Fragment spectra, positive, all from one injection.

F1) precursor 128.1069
55.0546/94(C4H7+ (C3H7NO lost)) 58.0290/124(C2H4NO+ (C5H10 lost)) 82.0653/80(C5H8N+ (C2H6O lost)) 83.0857/338(C6H11+ (CH3NO lost)) 96.0443/54 99.0441/41 100.0760/71(C5H10NO+ (C2H4 lost)) 104.8620/49 110.0604/78 121.1322/42 128.1072/999(precursor)
Identity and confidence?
Composition C7H14NO+; not identified further. Eluted at 1.3 min.
Possible structures for C7H13NO [M+H]+ (probability): N-Cyclohexylformamide, O=CNC1CCCCC1 0.21; none of these 0.79

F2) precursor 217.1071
55.0545/32 83.0492/72(C5H7O+ (C5H10O4 lost)) 83.0856/68(C6H11+ (C4H6O5 lost)) 85.0649/56(C5H9O+ (C5H8O4 lost)) 87.0442/46(C4H7O2+ (C6H10O3 lost)) 89.0233/35 89.0599/31 101.0600/55(C5H9O2+ (C5H8O3 lost)) 111.0442/236(C6H7O2+ (C4H10O3 lost)) 127.0756/37 129.0547/78(C6H9O3+ (C4H8O2 lost)) 155.0705/999(C8H11O3+ (C2H6O2 lost)) 157.0180/24 157.1012/31 161.0963/22 171.1170/23 173.0811/239(C8H13O4+ (C2H4O lost)) 199.0968/62(C10H15O4+ (H2O lost)) 199.1120/22 199.1482/23 217.1068/674(precursor)
Best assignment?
Composition C10H17O5+; not identified further. Eluted at 1.4 min.

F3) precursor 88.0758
56.0498/35(C3H6N+ (CH4O lost)) 58.0654/33(C3H8N+ (CH2O lost)) 59.9906/7 60.0446/11 60.0811/72(C3H10N+ (CO lost)) 61.0108/8 70.0653/292(C4H8N+ (H2O lost)) 71.0129/7 71.0492/9 72.9982/55 88.0759/999(precursor)
Identity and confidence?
Ion C4H10NO+, likely [M+H]+ of C4H9NO; structure open. Eluted at 0.2 min.
Possible structures for C4H9NO [M+H]+ (probability): 2-(1-Aziridinyl)ethanol, OCCN1CC1 0.16; butanal oxime, CCCC=NO 0.03; N-propylformamide, CCCNC=O 0.03; none of these 0.78

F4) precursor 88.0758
56.0498/33(C3H6N+ (CH4O lost)) 58.0654/45(C3H8N+ (CH2O lost)) 60.0447/11(C2H6NO+ (C2H4 lost)) 60.0810/75(C3H10N+ (CO lost)) 61.0109/5 70.0653/262(C4H8N+ (H2O lost)) 71.0492/11(C4H7O+ (NH3 lost)) 72.9982/51 88.0759/999(precursor)
Identity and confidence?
Ion C4H10NO+, likely [M+H]+ of C4H9NO; structure open. Eluted at 0.5 min.
Possible structures for C4H9NO [M+H]+ (probability): 3-iminobutan-2-ol, CC(=N)C(C)O 0.06; 4-iminobutan-2-ol, CC(O)CC=N 0.06; 4-iminobutan-1-ol, N=CCCCO 0.05; none of these 0.83

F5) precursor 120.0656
56.0498/258(C3H6N+ (CH2O2 + H2O lost)) 58.0654/218(C3H8N+ (CH2O3 lost)) 65.0388/34 74.0238/31 74.0602/999(C3H8NO+ (CH2O2 lost)) 84.0809/106 92.0497/52 102.0552/71(C4H8NO2+ (H2O lost)) 102.0916/206
Best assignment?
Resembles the [M+H]+ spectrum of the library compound (CC(O)CNC1(C(=O)O)CCCC1, m/z 188.1281); the precursor differs by -C5H8. 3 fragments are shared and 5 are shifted. Ion C4H10NO3+, neutral C4H9NO3. The formula is firmer than the structure. Eluted at 1.9 min.

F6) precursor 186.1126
58.0654/18(C3H8N+ (C6H8O3 lost)) 98.0602/19(C5H8NO+ (C4H8O2 lost)) 106.0653/290(C7H8N+ (C2H8O3 lost)) 107.0731/24 114.0663/42 123.0793/60 126.0552/14(C6H8NO2+ (C3H8O lost)) 126.0913/34(C7H12NO+ (C2H4O2 lost)) 128.1072/15(C7H14NO+ (C2H2O2 lost)) 130.9822/10 138.0550/13(C7H8NO2+ (C2H8O lost)) 138.1279/22 140.0709/15(C7H10NO2+ (C2H6O lost)) 140.0819/11 140.1071/11 141.0661/26 158.1651/14 168.0770/17 168.1022/227(C9H14NO2+ (H2O lost)) 171.9962/14 172.0087/25 186.1128/999(precursor)
Best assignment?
Ion C9H16NO3+, likely [M+H]+ of C9H15NO3; structure open. Eluted at 2.1 min.
Possible structures for C9H15NO3 [M+H]+ (probability): 3h-Adrenaline, CNCC(O)C1=CC=C(O)C(O)C1 0.20; Ecgonine, CN1C2CCC1C(C(=O)O)C(O)C2 0.11; none of these 0.69

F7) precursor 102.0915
56.0498/13(C3H6N+ (C2H6O lost)) 57.0702/27(C4H9+ (CH3NO lost)) 58.0654/196(C3H8N+ (C2H4O lost)) 72.0808/9(C4H10N+ (CH2O lost)) 74.0238/8 74.0602/40(C3H8NO+ (C2H4 lost)) 74.0965/30(C4H12N+ (CO lost)) 84.0446/10 84.0809/15(C5H10N+ (H2O lost)) 85.0286/9 85.0648/6 102.0916/999(precursor)
Identity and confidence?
Composition C5H12NO+; not identified further. Eluted at 0.3 min.

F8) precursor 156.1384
55.0545/16 58.0654/446(C3H8N+ (C6H10O lost)) 59.0494/17 69.0701/16 81.0701/18(C6H9+ (C3H9NO lost)) 83.0493/14 84.0809/15 86.0601/23(C4H8NO+ (C5H10 lost)) 96.0808/22(C6H10N+ (C3H8O lost)) 98.0966/155(C6H12N+ (C3H6O lost)) 99.0807/23(C6H11O+ (C3H7N lost)) 101.9501/24 110.0714/26 110.0966/21(C7H12N+ (C2H6O lost)) 114.0915/17 119.9608/18 128.0819/12 138.0552/12 138.0914/37 138.1280/23(C9H16N+ (H2O lost)) 141.9751/26 156.1385/999(precursor)
What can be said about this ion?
Composition C9H18NO+; not identified further. Possibly formed in the source. Eluted at 2.2 min.

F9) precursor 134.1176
56.0497/48(C3H6N+ (C3H10O2 lost)) 58.0654/90(C3H8N+ (C3H8O2 lost)) 59.0494/26(C3H7O+ (C3H9NO lost)) 70.0652/42(C4H8N+ (C2H8O2 lost)) 72.0808/26 74.0601/70 79.0544/71 81.0700/33(C6H9+ (2 H2O + NH3 lost)) 88.0696/32 92.0708/27 98.0966/999(C6H12N+ (2 H2O lost)) 106.0653/56 116.1072/379(C6H14NO+ (H2O lost)) 134.1177/674(precursor)
Identity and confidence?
Tentative: Diisopropanolamine (C6H15NO2, [M+H]+), OC(C)CNCC(C)O, or a close isomer. Eluted at 2.1 min.

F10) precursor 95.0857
53.0389/72(C4H5+ (C3H6 lost)) 55.0545/208(C4H7+ (C3H4 lost)) 65.0388/53(C5H5+ (C2H6 lost)) 67.0544/767(C5H7+ (C2H4 lost)) 77.0388/29 93.0701/109 95.0857/999(precursor)
Which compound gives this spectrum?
Composition C7H11+; not identified further. Eluted at 0.2 min.

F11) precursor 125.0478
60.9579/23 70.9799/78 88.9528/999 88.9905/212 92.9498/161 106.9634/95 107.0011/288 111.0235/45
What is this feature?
No confident match or formula. Eluted at 1.8 min.

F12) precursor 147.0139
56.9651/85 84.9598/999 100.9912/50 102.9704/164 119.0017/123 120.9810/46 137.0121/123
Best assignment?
No annotation. Eluted at 1.7 min.

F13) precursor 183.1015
65.9816/136 81.0700/299(C6H9+ (C4H6O3 lost)) 95.0859/272(C7H11+ (C3H4O3 lost)) 98.9844/274 99.0443/268(C5H7O2+ (C5H8O lost)) 100.9011/147 105.0336/635(C7H5O+ (C3H10O2 lost)) 115.0868/149 123.0440/179(C7H7O2+ (C3H8O lost)) 123.0804/277(C8H11O+ (C2H4O2 lost)) 123.1171/147 132.9025/164 137.0965/389(C9H13O+ (CH2O2 lost)) 140.0702/154 141.0709/167 151.0395/165 154.9074/388 155.0859/198 165.0914/360(C10H13O2+ (H2O lost)) 165.1025/151 169.0347/145 183.1022/999(precursor)
What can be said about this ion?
Composition C10H15O3+; not identified further. Eluted at 2.1 min.

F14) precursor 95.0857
53.0389/63(C4H5+ (C3H6 lost)) 55.0545/192(C4H7+ (C3H4 lost)) 62.9901/15 65.0388/45(C5H5+ (C2H6 lost)) 67.0544/737(C5H7+ (C2H4 lost)) 77.0387/32 93.0700/123 95.0857/999(precursor)
Annotation?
Composition C7H11+; not identified further. Eluted at 0.6 min.

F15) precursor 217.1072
55.0545/39 83.0493/64(C5H7O+ (C5H10O4 lost)) 83.0858/45(C6H11+ (C4H6O5 lost)) 85.0650/44(C5H9O+ (C5H8O4 lost)) 87.0442/33 89.0234/37 89.0599/27 101.0600/38 111.0443/236(C6H7O2+ (C4H10O3 lost)) 111.0806/22 127.0758/36 129.0548/77(C6H9O3+ (C4H8O2 lost)) 155.0705/999(C8H11O3+ (C2H6O2 lost)) 157.0181/25 173.0812/210(C8H13O4+ (C2H4O lost)) 199.0967/49(C10H15O4+ (H2O lost)) 217.1070/608(precursor)
What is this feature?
Composition C10H17O5+; not identified further. Eluted at 0.1 min.

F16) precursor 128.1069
51.9442/27 55.0546/101(C4H7+ (C3H7NO lost)) 57.9214/28 58.0290/109(C2H4NO+ (C5H10 lost)) 69.0335/45(C4H5O+ (C3H9N lost)) 69.0701/36(C5H9+ (C2H5NO lost)) 72.0810/39(C4H10N+ (C3H4O lost)) 82.0653/138(C5H8N+ (C2H6O lost)) 83.0857/351(C6H11+ (CH3NO lost)) 86.0602/47(C4H8NO+ (C3H6 lost)) 100.0760/45(C5H10NO+ (C2H4 lost)) 110.0607/43 110.0964/39(C7H12N+ (H2O lost)) 128.1071/999(precursor)
Best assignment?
Composition C7H14NO+; not identified further. Eluted at 0.6 min.

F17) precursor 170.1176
70.0653/73(C4H8N+ (C5H8O2 lost)) 74.0601/10(C3H8NO+ (C6H8O lost)) 84.0446/10(C4H6NO+ (C5H10O lost)) 86.0601/23(C4H8NO+ (C5H8O lost)) 92.0496/27(C6H6N+ (C3H10O2 lost)) 93.0572/25(C6H7N+•) 97.0650/25(C6H9O+ (C3H7NO lost)) 100.0759/11(C5H10NO+ (C4H6O lost)) 101.9500/28 110.0966/20(C7H12N+ (C2H4O2 lost)) 112.0758/82(C6H10NO+ (C3H6O lost)) 113.0836/110 119.9606/20 125.0154/12 128.0707/25(C6H10NO2+ (C3H6 lost)) 128.1071/39(C7H14NO+ (C2H2O lost)) 134.0965/9 137.9713/15 142.1230/9(C8H16NO+ (CO lost)) 152.0708/11 152.1072/230(C9H14NO+ (H2O lost)) 170.1176/999(precursor)
What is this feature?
Ion C9H16NO2+, likely [M+H]+ of C9H15NO2; structure open. Eluted at 2.1 min.

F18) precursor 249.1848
59.0494/73(C3H7O+ (C13H18O lost)) 85.0649/59(C5H9O+ (C11H16O lost)) 99.0807/89(C6H11O+ (C10H14O lost)) 119.0858/59(C9H11+ (C7H14O2 lost)) 121.1014/65(C9H13+ (C7H12O2 lost)) 133.1013/103(C10H13+ (C6H12O2 lost)) 147.1172/85(C11H15+ (C5H10O2 lost)) 151.1117/59(C10H15O+ (C6H10O lost)) 161.0963/441(C11H13O+ (C5H12O lost)) 165.1277/128(C11H17O+ (C5H8O lost)) 167.1069/48(C10H15O2+ (C6H10 lost)) 173.1326/70(C13H17+ (C3H8O2 lost)) 175.1119/68(C12H15O+ (C4H10O lost)) 189.1275/99(C13H17O+ (C3H8O lost)) 189.1642/132(C14H21+ (C2H4O2 lost)) 191.1434/93(C13H19O+ (C3H6O lost)) 193.1228/57(C12H17O2+ (C4H8 lost)) 205.0006/64 205.1591/63(C14H21O+ (C2H4O lost)) 207.1746/65(C14H23O+ (C2H2O lost)) 231.1746/999(C16H23O+ (H2O lost)) 249.1851/702(precursor)
Annotation?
Ion C16H25O2+, likely [M+H]+ of C16H24O2; structure open. Eluted at 0.2 min.

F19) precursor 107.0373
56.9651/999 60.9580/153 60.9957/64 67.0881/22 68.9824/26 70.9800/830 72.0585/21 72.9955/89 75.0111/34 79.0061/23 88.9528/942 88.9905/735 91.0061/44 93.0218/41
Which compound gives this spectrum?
Unknown. Eluted at 1.8 min.

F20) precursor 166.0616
69.9830/21 84.9599/44 87.9936/58 102.0092/94 105.0035/28 106.0042/135(C4N3O+ (C3H8O lost)) 119.0192/154 120.0202/999 124.0147/33 133.9990/27 134.0353/49(C6H4N3O+ (CH4O lost)) 137.0297/46 138.0305/280(C5H4N3O2+ (C2H4 lost)) 152.0096/28
Which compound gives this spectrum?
Ion C7H8N3O2+, likely [M+H]+ of C7H7N3O2; structure open. Eluted at 1.7 min.

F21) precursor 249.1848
59.0494/87(C3H7O+ (C13H18O lost)) 85.0649/59(C5H9O+ (C11H16O lost)) 95.0856/61(C7H11+ (C9H14O2 lost)) 99.0807/114(C6H11O+ (C10H14O lost)) 107.0856/57(C8H11+ (C8H14O2 lost)) 109.1013/66(C8H13+ (C8H12O2 lost)) 119.0856/71(C9H11+ (C7H14O2 lost)) 121.1013/89(C9H13+ (C7H12O2 lost)) 123.0804/47(C8H11O+ (C8H14O lost)) 133.1014/138(C10H13+ (C6H12O2 lost)) 147.1170/96(C11H15+ (C5H10O2 lost)) 151.1119/85(C10H15O+ (C6H10O lost)) 161.0964/529(C11H13O+ (C5H12O lost)) 165.1277/136(C11H17O+ (C5H8O lost)) 175.1118/78(C12H15O+ (C4H10O lost)) 189.1277/82(C13H17O+ (C3H8O lost)) 189.1640/150(C14H21+ (C2H4O2 lost)) 191.1434/134(C13H19O+ (C3H6O lost)) 205.1591/86(C14H21O+ (C2H4O lost)) 213.1639/71(C16H21+ (2 H2O lost)) 231.1746/999(C16H23O+ (H2O lost)) 249.1851/795(precursor)
Best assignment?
Ion C16H25O2+, likely [M+H]+ of C16H24O2; structure open. Eluted at 0.6 min.

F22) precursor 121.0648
53.0389/53(C4H5+ (C4H4O lost)) 57.9350/14 58.9428/21 65.0387/47(C5H5+ (C3H4O lost)) 75.9454/14 77.0387/15 79.0543/64(C6H7+ (C2H2O lost)) 84.9599/52 91.0544/205(C7H7+ (CH2O lost)) 91.9405/18 93.0336/19(C6H5O+ (C2H4 lost)) 93.0701/463(C7H9+ (CO lost)) 95.0493/202(C6H7O+ (C2H2 lost)) 97.0078/66 103.0544/200(C8H7+ (H2O lost)) 104.9483/103 105.0449/91 105.0700/88 106.9639/65 111.0234/79 119.0858/13 121.0649/999(precursor)
Identity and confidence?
Composition C8H9O+; not identified further. Eluted at 0.8 min.

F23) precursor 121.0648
53.0389/47(C4H5+ (C4H4O lost)) 58.9429/14 65.0388/38(C5H5+ (C3H4O lost)) 77.0387/26(C6H5+ (C2H4O lost)) 78.9972/11 79.0543/66(C6H7+ (C2H2O lost)) 84.9598/38 91.0544/221(C7H7+ (CH2O lost)) 91.9403/14 93.0336/15 93.0701/467(C7H9+ (CO lost)) 93.9560/13 95.0493/219(C6H7O+ (C2H2 lost)) 97.0079/52 103.0544/230(C8H7+ (H2O lost)) 104.9483/91 105.0450/72 105.0701/94 106.9639/58 111.0234/82 119.0858/17 121.0649/999(precursor)
Which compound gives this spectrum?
Composition C8H9O+; not identified further. Eluted at 0.4 min.

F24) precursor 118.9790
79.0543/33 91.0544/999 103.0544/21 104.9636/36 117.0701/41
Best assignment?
Unknown. Eluted at 2.1 min.

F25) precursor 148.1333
56.0497/6 57.0337/7 58.0653/12(C3H8N+ (C4H10O2 lost)) 70.0653/42(C4H8N+ (C3H10O2 lost)) 72.0809/23(C4H10N+ (C3H8O2 lost)) 74.0965/23(C4H12N+ (C3H6O2 lost)) 84.0445/30 84.0808/11 86.0966/266(C5H12N+ (C2H6O2 lost)) 88.0758/58(C4H10NO+ (C3H8O lost)) 100.1121/17(C6H14N+ (CH4O2 lost)) 102.0551/15 102.0915/43(C5H12NO+ (C2H6O lost)) 112.0758/18 112.1122/159(C7H14N+ (2 H2O lost)) 130.0499/9 130.0863/12 130.1228/141(C7H16NO+ (H2O lost)) 148.1333/999(precursor)
Best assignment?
Ion C7H18NO2+, likely [M+H]+ of C7H17NO2; structure open. Likely class: Organonitrogen compounds. Eluted at 2.0 min.
Possible structures for C7H17NO2 [M+H]+ (probability): 3-[methyl(propyl)amino]propane-1,2-diol, CCCN(C)CC(O)CO 0.45; none of these 0.55

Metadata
Instrument: Q Exactive HF
Preparation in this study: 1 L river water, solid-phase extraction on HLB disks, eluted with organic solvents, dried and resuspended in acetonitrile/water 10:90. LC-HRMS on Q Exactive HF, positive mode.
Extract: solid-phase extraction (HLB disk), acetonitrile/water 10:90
Method: LC-HRMS Q Exactive HF, positive mode
Setting: river, Luxembourg monitoring
Material: river surface water
Data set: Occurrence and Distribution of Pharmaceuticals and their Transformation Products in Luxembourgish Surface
